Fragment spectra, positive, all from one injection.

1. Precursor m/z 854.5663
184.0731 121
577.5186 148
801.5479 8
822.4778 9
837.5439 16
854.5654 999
PC 42:10, C50H80NO8P, [M+H]+; phosphatidylcholine by its class-specific fragments. Sum composition; the individual chains are not resolved. RT = 5.8 min

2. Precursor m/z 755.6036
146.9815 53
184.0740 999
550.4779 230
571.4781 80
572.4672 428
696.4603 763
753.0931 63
C43H84N2O6P+; most likely C43H83N2O6P as [M+H]+. No structure assigned. (p = 0.95). RT = 6.3 min

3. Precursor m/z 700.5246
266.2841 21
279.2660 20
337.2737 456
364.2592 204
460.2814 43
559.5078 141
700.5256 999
The ion is C39H75NO7P+. (p = 1.00). RT = 6.8 min

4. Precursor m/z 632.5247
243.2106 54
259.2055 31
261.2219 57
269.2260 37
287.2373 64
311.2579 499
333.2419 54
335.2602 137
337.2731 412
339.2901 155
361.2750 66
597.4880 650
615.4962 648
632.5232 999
Fragments are those of a diacylglycerol. Mass fits DG 36:5, C39H66O5, as [M+NH4]+. RT = 7.1 min

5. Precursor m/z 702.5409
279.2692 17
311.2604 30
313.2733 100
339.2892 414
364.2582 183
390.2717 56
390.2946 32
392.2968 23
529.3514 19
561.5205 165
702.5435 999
The ion is C39H77NO7P+. Likely class: Glycerophospholipids. (p = 1.00). RT = 7.3 min

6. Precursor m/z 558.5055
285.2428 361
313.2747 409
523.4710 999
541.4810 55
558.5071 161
Lipid: DG 14:0_16:0 (C33H64O5, [M+NH4]+). RT = 7.4 min

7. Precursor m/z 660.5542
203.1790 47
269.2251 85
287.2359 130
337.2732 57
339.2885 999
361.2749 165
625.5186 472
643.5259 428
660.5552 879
C41H74NO5+; most likely C41H70O5 as [M+NH4]+. No structure assigned. (p = 1.00). RT = 7.7 min

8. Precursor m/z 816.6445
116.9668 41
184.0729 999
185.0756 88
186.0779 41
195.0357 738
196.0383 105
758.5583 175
phosphatidylcholine; PC 38:1; C46H90NO8P; [M+H]+. RT = 8.1 min

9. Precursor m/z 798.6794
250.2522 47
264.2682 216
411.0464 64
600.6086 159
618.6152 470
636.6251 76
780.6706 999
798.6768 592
Formula only (level 4): C47H91NO8, [M+H]+. RT = 8.2 min

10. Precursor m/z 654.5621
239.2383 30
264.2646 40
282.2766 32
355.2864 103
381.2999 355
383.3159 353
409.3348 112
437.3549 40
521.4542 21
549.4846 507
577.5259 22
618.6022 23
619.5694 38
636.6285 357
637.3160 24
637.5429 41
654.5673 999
Lipid: TG 36:1 (C39H72O6, [M+NH4]+). RT = 8.5 min

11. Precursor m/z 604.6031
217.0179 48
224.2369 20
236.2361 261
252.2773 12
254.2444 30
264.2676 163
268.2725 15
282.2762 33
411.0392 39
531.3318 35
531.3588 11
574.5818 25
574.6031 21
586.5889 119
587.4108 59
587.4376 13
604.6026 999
[M+H-H2O]+ of Cer 40:1;O2, C40H79NO3 (rule-based lipid annotation). Sum composition; the individual chains are not resolved. RT = 8.6 min

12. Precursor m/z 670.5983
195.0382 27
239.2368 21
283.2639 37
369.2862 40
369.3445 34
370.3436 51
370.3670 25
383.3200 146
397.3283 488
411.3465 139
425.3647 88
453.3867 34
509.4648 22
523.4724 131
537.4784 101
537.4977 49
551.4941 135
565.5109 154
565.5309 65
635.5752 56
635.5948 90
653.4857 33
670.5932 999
The ion is best explained as C40H80NO6+. RT = 9.1 min

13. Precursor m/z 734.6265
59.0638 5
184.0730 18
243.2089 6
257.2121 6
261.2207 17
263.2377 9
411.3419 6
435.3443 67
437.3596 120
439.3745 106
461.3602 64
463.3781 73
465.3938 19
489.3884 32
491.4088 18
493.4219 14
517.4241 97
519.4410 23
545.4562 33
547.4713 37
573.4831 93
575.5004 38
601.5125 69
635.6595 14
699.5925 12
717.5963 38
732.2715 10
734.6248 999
Precursor ion composition C45H84NO6+; no structure assigned. RT = 9.1 min

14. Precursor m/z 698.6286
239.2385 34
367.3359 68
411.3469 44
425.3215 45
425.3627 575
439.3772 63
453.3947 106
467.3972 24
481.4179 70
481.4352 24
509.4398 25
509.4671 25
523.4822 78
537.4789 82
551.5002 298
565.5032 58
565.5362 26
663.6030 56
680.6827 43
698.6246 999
triacylglycerol; TG 39:0; C42H80O6; [M+NH4]+. RT = 9.4 min

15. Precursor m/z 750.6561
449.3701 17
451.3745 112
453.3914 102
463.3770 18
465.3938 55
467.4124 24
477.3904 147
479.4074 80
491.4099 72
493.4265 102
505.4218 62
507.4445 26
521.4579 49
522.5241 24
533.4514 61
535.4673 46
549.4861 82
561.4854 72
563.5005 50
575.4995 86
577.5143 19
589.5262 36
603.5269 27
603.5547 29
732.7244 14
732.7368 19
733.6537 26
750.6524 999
Level 4: C46H88NO6+. RT = 9.5 min

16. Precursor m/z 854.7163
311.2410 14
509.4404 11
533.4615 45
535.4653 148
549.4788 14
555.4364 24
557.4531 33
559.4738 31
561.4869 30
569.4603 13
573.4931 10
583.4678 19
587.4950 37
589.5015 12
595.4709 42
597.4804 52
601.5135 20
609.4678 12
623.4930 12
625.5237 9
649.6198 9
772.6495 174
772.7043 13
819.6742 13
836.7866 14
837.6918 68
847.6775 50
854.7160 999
Level 4: C54H96NO6+. RT = 9.8 min

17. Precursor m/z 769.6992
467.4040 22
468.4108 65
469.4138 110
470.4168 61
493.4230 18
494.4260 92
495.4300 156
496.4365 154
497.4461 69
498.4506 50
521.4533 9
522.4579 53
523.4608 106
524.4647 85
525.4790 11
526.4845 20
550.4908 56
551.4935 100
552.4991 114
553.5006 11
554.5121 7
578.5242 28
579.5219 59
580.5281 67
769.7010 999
Best formula C46H89NO6 as [M+NH4]+; not identified further. RT = 9.9 min

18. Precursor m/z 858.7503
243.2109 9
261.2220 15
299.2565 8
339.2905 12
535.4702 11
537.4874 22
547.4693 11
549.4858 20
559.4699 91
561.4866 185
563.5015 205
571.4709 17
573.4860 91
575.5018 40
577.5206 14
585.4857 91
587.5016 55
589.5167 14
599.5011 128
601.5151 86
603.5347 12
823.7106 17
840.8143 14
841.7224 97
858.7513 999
The ion is C54H100NO6+. (p = 1.00). RT = 10.2 min

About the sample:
Source: Homo sapiens
Method: positive mode
Material: serum
Time: 3 months
Clinical group: no significant arthralgia, stayed on therapy
Treatment: aromatase inhibitor therapy
Title: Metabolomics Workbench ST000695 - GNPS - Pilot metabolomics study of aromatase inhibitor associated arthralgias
